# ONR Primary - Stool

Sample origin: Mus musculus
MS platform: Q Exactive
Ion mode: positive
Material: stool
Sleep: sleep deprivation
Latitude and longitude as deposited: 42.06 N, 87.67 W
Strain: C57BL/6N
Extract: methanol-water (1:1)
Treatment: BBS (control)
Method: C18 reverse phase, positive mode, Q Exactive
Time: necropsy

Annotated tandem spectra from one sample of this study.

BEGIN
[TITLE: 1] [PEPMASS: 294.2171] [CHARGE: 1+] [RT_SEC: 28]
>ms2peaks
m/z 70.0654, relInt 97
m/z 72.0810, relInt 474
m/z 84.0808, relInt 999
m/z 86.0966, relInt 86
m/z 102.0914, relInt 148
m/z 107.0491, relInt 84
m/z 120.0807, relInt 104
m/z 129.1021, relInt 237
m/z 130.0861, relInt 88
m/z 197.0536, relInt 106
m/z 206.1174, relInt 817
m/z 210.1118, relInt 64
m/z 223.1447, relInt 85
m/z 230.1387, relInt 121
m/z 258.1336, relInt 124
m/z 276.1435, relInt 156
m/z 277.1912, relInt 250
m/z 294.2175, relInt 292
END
Composition C16H28N3O2+; not identified further. Confidence 0.99.
Peaks:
- 294.2175 = C16H28N3O2+ (precursor)
- 277.1912 = C16H25N2O2+ (NH3 lost)
- 223.1447 = C12H19N2O2+ (C4H9N lost)
- 206.1174 = C12H16NO2+ (C4H12N2 lost)
- 130.0861 = C6H12NO2+
- 129.1021 = C6H13N2O+
- 120.0807 = C8H10N+
- 107.0491 = C7H7O+
- 102.0914 = C5H12NO+
- 86.0966 = C5H12N+
- 84.0808 = C5H10N+
- 72.0810 = C4H10N+
- 70.0654 = C4H8N+

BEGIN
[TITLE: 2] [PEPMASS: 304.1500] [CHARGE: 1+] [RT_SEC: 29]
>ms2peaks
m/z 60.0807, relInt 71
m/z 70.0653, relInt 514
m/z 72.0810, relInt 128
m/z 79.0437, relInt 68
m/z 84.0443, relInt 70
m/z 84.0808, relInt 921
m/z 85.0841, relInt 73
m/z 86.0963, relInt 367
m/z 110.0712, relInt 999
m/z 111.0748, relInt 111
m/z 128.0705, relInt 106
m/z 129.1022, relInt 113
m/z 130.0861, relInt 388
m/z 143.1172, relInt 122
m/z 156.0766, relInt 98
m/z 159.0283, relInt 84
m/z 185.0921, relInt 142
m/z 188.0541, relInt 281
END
C12H22N3O6+; most likely C12H21N3O6 as [M+H]+. No structure assigned. Confidence 0.95.
Peaks:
- 185.0921 = C8H13N2O3+
- 159.0283 = C6H7O5+
- 156.0766 = C6H10N3O2+
- 143.1172 = C7H15N2O+
- 130.0861 = C6H12NO2+
- 129.1022 = C6H13N2O+
- 128.0705 = C6H10NO2+
- 110.0712 = C5H8N3+
- 86.0963 = C5H12N+
- 84.0808 = C5H10N+
- 84.0443 = C4H6NO+
- 72.0810 = C4H10N+
- 70.0653 = C4H8N+
- 60.0807 = C3H10N+

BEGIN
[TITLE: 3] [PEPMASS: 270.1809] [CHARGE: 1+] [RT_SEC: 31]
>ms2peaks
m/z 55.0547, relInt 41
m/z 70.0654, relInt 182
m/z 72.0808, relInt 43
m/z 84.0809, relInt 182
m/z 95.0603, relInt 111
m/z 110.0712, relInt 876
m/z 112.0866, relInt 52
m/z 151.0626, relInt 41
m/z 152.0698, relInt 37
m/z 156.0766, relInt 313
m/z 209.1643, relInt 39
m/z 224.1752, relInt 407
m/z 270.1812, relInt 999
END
Level 3: related to the [M+H]+ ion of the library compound, CCCCCCCCC(=O)NC(Cc1c[nH]cn1)C(=O)O, with -C2H2 (-26.0157 Da). Formula C13H23N3O3, [M+H]+. Suggests C2H2 fewer. Treat the relationship as a lead only.
Peaks:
- 270.1812 = C13H24N3O3+ (precursor)
- 224.1752 = C12H22N3O+ (CH2O2 lost)
- 209.1643 = C12H21N2O+ (CH3NO2 lost)
- 156.0766 = C6H10N3O2+
- 112.0866 = C5H10N3+
- 110.0712 = C5H8N3+
- 95.0603 = C5H7N2+
- 84.0809 = C5H10N+
- 72.0808 = C4H10N+
- 70.0654 = C4H8N+
- 55.0547 = C4H7+

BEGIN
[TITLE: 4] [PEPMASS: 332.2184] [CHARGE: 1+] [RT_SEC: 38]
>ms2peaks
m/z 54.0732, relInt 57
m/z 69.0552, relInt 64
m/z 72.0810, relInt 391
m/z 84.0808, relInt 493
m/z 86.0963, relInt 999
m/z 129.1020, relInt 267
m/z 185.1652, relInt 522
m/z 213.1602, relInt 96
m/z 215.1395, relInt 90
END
C15H30N3O5+; most likely C15H29N3O5 as [M+H]+. No structure assigned. Confidence 0.95.
Ranked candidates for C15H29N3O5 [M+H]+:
- Leu-Val-Thr, CC(C)CC(N)C(=O)NC(C(=O)NC(C(=O)O)C(C)O)C(C)C: 0.09
- Ile-Val-Thr, CCC(C)C(N)C(=O)NC(C(=O)NC(C(=O)O)C(C)O)C(C)C: 0.03
- other: 0.88
Peaks:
- 215.1395 = C10H19N2O3+
- 213.1602 = C11H21N2O2+
- 185.1652 = C10H21N2O+
- 129.1020 = C6H13N2O+
- 86.0963 = C5H12N+
- 84.0808 = C5H10N+
- 72.0810 = C4H10N+

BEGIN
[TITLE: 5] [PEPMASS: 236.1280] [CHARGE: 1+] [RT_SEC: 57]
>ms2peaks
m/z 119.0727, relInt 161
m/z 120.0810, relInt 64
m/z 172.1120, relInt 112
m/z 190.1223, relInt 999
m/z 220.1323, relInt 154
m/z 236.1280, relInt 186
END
C13H18NO3+; most likely C13H17NO3 as [M+H]+. No structure assigned. Class: Carboxylic acids and derivatives. Confidence 0.97.
Ranked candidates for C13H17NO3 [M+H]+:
- CC(=O)C(C)NC(Cc1ccccc1)C(=O)O (in silico): 0.19
- other: 0.81
Peaks:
- 236.1280 = C13H18NO3+ (precursor)
- 190.1223 = C12H16NO+ (CH2O2 lost)
- 172.1120 = C12H14N+ (CH2O2 + H2O lost)
- 120.0810 = C8H10N+
- 119.0727 = C8H9N+•

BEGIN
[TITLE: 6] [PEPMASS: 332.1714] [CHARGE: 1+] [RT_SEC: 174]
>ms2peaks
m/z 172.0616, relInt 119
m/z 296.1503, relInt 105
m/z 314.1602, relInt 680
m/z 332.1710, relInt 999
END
Level 4: C16H21N5O3 | [M+H]+.
Peaks:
- 332.1710 = C16H22N5O3+ (precursor)
- 314.1602 = C16H20N5O2+ (H2O lost)
- 296.1503 = C16H18N5O+ (2 H2O lost)
- 172.0616 = C8H6N5+

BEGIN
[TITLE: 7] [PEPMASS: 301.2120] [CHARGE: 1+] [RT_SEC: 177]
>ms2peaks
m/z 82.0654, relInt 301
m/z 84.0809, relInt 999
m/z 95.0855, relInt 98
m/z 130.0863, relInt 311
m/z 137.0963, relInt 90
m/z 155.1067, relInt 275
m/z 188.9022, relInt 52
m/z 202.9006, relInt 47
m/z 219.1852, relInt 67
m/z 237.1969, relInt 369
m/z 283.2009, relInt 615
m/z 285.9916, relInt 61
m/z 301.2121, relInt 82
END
C15H29N2O4+; most likely C15H28N2O4 as [M+H]+. No structure assigned. Confidence 0.85.
Peaks:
- 301.2121 = C15H29N2O4+ (precursor)
- 283.2009 = C15H27N2O3+ (H2O lost)
- 237.1969 = C14H25N2O+ (CH2O2 + H2O lost)
- 219.1852 = C14H23N2+ (CH6O4 lost)
- 155.1067 = C9H15O2+
- 137.0963 = C9H13O+
- 130.0863 = C6H12NO2+
- 95.0855 = C7H11+
- 84.0809 = C5H10N+
- 82.0654 = C5H8N+

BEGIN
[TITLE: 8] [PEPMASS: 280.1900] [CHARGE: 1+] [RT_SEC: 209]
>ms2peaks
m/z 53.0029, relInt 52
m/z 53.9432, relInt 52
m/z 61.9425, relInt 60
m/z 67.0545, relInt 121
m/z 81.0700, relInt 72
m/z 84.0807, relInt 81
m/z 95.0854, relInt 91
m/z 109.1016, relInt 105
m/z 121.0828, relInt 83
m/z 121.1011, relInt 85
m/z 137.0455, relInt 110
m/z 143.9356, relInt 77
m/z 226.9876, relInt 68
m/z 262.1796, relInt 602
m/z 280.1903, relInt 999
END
Composition C16H26NO3+; not identified further. Confidence 0.99.
Ranked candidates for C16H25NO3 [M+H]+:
- CC1CC2CC(=O)C3CCCN4CCC(O)C2(O)C34C1: 0.06
- CC1CC2CC34C(O)CCCN3CCCC2(O)C(=O)C14: 0.04
- Pyreudione E, CCCCCCCC(O)=C1C(=O)C2CCCCN2C1=O: 0.03
- other: 0.87
Peaks:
- 280.1903 = C16H26NO3+ (precursor)
- 262.1796 = C16H24NO2+ (H2O lost)
- 121.1011 = C9H13+
- 109.1016 = C8H13+
- 95.0854 = C7H11+
- 84.0807 = C5H10N+
- 81.0700 = C6H9+
- 67.0545 = C5H7+
- 53.0029 = C3HO+

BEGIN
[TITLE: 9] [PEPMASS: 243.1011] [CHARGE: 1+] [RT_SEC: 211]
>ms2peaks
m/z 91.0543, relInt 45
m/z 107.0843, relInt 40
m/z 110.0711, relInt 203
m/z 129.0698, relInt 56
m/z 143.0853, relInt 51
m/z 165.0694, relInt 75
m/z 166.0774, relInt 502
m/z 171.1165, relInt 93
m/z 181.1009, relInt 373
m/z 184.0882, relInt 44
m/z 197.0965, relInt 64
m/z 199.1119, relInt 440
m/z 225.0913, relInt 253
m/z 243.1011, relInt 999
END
Composition C15H15O3+; not identified further. Class: Benzene and substituted derivatives. Confidence 1.00.
Peaks:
- 243.1011 = C15H15O3+ (precursor)
- 225.0913 = C15H13O2+ (H2O lost)
- 199.1119 = C14H15O+ (CO2 lost)
- 197.0965 = C14H13O+ (CH2O2 lost)
- 181.1009 = C14H13+ (CH2O3 lost)
- 171.1165 = C13H15+ (C2O3 lost)
- 166.0774 = C13H10+•
- 165.0694 = C13H9+ (C2H6O3 lost)
- 143.0853 = C11H11+
- 129.0698 = C10H9+
- 91.0543 = C7H7+

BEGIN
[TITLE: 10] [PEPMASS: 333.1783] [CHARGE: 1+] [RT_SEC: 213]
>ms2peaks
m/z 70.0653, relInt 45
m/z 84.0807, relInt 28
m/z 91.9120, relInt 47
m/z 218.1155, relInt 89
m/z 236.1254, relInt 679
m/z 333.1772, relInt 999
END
C16H26N2NaO4+; most likely C16H26N2O4 as [M+Na]+. No structure assigned. Confidence 0.91.
Peaks:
- 333.1772 = C16H26N2NaO4+ (precursor)
- 236.1254 = C11H19NNaO3+ (C5H7NO lost)
- 218.1155 = C11H17NNaO2+
- 84.0807 = C5H10N+
- 70.0653 = C4H8N+

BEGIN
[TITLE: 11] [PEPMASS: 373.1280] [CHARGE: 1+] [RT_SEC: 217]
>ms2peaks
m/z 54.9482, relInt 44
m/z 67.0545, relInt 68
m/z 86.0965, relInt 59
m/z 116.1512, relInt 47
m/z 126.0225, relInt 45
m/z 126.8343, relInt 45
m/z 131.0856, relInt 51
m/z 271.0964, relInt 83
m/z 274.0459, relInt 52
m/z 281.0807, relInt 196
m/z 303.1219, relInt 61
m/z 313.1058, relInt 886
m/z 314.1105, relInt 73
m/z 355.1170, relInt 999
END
C20H21O7+; most likely C20H20O7 as [M+H]+. No structure assigned. Confidence 0.86.
Peaks:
- 355.1170 = C20H19O6+ (H2O lost)
- 313.1058 = C18H17O5+ (C2H4O2 lost)
- 303.1219 = C17H19O5+ (C3H2O2 lost)
- 281.0807 = C17H13O4+ (C3H8O3 lost)
- 271.0964 = C16H15O4+
- 131.0856 = C10H11+
- 67.0545 = C5H7+

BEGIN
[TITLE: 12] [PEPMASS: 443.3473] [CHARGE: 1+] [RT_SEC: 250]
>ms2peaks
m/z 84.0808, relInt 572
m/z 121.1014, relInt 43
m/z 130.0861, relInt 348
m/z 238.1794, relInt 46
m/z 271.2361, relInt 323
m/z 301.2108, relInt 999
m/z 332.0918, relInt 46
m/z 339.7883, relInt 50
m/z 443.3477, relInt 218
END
C24H47N2O5+; most likely C24H46N2O5 as [M+H]+. No structure assigned. Class: Carboxylic acids and derivatives. Confidence 0.81.
Peaks:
- 443.3477 = C24H47N2O5+ (precursor)
- 301.2108 = C15H29N2O4+
- 238.1794 = C14H24NO2+
- 130.0861 = C6H12NO2+
- 121.1014 = C9H13+
- 84.0808 = C5H10N+

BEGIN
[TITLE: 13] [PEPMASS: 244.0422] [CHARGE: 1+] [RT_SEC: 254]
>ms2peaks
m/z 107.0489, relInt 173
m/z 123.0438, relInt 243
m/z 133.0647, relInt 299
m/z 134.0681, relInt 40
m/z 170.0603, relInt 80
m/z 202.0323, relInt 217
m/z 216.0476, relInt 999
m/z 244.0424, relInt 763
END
Tentative composition C13H10NO2S+. Confidence 0.78.
Peaks:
- 244.0424 = C13H10NO2S+ (precursor)
- 216.0476 = C12H10NOS+ (CO lost)
- 202.0323 = C11H8NOS+ (C2H2O lost)
- 170.0603 = C11H8NO+ (C2H2OS lost)
- 123.0438 = C7H7O2+
- 107.0489 = C7H7O+

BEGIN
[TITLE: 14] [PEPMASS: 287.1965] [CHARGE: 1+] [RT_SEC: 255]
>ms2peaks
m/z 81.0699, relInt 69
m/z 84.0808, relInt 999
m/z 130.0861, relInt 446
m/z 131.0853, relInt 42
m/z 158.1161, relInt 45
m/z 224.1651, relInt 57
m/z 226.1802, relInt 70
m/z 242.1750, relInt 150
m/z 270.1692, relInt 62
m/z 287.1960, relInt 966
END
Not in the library, but it fragments like Lys-C8:0 (CCCCCCCC(=O)NC(CCCCN)C(=O)O) offset by +13.9793 = +O -H2. That gives C14H26N2O4 ([M+H]+). The link is tentative.
Peaks:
- 287.1960 = C14H27N2O4+ (precursor)
- 270.1692 = C14H24NO4+ (NH3 lost)
- 242.1750 = C13H24NO3+ (CH3NO lost)
- 224.1651 = C13H22NO2+ (CH5NO2 lost)
- 131.0853 = C10H11+
- 130.0861 = C6H12NO2+
- 84.0808 = C5H10N+

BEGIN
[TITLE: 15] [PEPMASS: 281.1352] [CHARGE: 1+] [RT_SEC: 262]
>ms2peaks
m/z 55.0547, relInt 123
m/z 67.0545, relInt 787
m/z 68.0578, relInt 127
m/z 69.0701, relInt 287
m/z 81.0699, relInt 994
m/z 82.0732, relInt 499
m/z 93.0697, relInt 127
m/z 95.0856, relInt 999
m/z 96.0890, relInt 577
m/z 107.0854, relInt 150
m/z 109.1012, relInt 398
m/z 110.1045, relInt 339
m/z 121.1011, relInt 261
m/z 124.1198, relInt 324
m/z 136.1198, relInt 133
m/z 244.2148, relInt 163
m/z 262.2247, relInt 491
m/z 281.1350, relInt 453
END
Composition C13H22NaO5+; not identified further. This ion alone may not settle the call. Confidence 0.97.
Peaks:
- 281.1350 = C13H22NaO5+ (precursor)
- 121.1011 = C9H13+
- 109.1012 = C8H13+
- 107.0854 = C8H11+
- 95.0856 = C7H11+
- 93.0697 = C7H9+
- 81.0699 = C6H9+
- 69.0701 = C5H9+
- 67.0545 = C5H7+
- 55.0547 = C4H7+

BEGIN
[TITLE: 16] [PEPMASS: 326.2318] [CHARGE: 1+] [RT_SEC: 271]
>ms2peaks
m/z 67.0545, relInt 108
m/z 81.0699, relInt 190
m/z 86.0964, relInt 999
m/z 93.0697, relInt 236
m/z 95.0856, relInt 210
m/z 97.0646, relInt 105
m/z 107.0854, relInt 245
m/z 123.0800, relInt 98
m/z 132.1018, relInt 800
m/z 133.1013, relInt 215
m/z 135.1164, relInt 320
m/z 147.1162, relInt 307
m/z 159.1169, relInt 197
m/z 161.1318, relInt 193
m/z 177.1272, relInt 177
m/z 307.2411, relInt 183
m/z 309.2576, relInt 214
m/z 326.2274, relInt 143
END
Composition C18H32NO4+; not identified further. Confidence 1.00.
Ranked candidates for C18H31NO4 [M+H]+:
- N-<9,10-dihydrojasmonoyl>-(S)-isoleucine, CCCCCC1C(=O)CCC1CC(=O)NC(C(=O)O)C(C)CC: 0.21
- other: 0.79
Peaks:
- 177.1272 = C12H17O+
- 161.1318 = C12H17+
- 159.1169 = C12H15+
- 147.1162 = C11H15+
- 135.1164 = C10H15+
- 133.1013 = C10H13+
- 132.1018 = C6H14NO2+
- 123.0800 = C8H11O+
- 107.0854 = C8H11+
- 97.0646 = C6H9O+
- 95.0856 = C7H11+
- 93.0697 = C7H9+
- 86.0964 = C5H12N+
- 81.0699 = C6H9+
- 67.0545 = C5H7+

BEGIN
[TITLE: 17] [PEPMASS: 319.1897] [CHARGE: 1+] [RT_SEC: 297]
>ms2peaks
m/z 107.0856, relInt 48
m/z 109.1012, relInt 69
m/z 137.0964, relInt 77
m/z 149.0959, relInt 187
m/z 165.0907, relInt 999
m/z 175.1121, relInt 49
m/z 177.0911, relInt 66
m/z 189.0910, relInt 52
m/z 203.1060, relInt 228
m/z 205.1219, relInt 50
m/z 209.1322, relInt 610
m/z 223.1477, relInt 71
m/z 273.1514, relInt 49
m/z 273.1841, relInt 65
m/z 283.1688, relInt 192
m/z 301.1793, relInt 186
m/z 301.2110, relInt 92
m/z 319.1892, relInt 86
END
Composition C19H27O4+; not identified further. Confidence 1.00.
Peaks:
- 319.1892 = C19H27O4+ (precursor)
- 301.1793 = C19H25O3+ (H2O lost)
- 283.1688 = C19H23O2+ (2 H2O lost)
- 273.1841 = C18H25O2+ (CH2O2 lost)
- 223.1477 = C17H19+ (C2H8O4 lost)
- 209.1322 = C16H17+
- 205.1219 = C13H17O2+
- 203.1060 = C13H15O2+
- 189.0910 = C12H13O2+
- 177.0911 = C11H13O2+
- 175.1121 = C12H15O+
- 165.0907 = C10H13O2+
- 149.0959 = C10H13O+
- 137.0964 = C9H13O+
- 109.1012 = C8H13+
- 107.0856 = C8H11+

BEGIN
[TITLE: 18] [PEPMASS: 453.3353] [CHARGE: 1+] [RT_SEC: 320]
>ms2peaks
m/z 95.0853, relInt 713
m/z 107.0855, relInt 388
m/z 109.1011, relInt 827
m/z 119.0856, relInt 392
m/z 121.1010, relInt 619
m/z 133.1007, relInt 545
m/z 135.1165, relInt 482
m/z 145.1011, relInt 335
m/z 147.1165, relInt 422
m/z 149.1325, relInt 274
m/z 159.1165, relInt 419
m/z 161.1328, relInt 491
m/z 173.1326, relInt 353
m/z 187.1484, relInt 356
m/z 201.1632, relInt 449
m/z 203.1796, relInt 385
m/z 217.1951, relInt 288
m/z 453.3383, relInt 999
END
Composition C30H45O3+; not identified further. Class: Prenol lipids. Confidence 1.00.
Peaks:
- 453.3383 = C30H45O3+ (precursor)
- 217.1951 = C16H25+
- 203.1796 = C15H23+
- 201.1632 = C15H21+
- 187.1484 = C14H19+
- 173.1326 = C13H17+
- 161.1328 = C12H17+
- 159.1165 = C12H15+
- 149.1325 = C11H17+
- 147.1165 = C11H15+
- 145.1011 = C11H13+
- 135.1165 = C10H15+
- 133.1007 = C10H13+
- 121.1010 = C9H13+
- 119.0856 = C9H11+
- 109.1011 = C8H13+
- 107.0855 = C8H11+
- 95.0853 = C7H11+

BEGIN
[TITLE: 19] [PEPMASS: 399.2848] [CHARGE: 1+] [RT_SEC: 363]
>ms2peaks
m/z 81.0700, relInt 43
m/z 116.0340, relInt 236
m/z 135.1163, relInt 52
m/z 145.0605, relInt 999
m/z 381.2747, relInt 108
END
Composition C21H39N2O5+; not identified further. Confidence 0.92.
Peaks:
- 381.2747 = C21H37N2O4+ (H2O lost)
- 145.0605 = C5H9N2O3+
- 135.1163 = C10H15+
- 116.0340 = C4H6NO3+
- 81.0700 = C6H9+
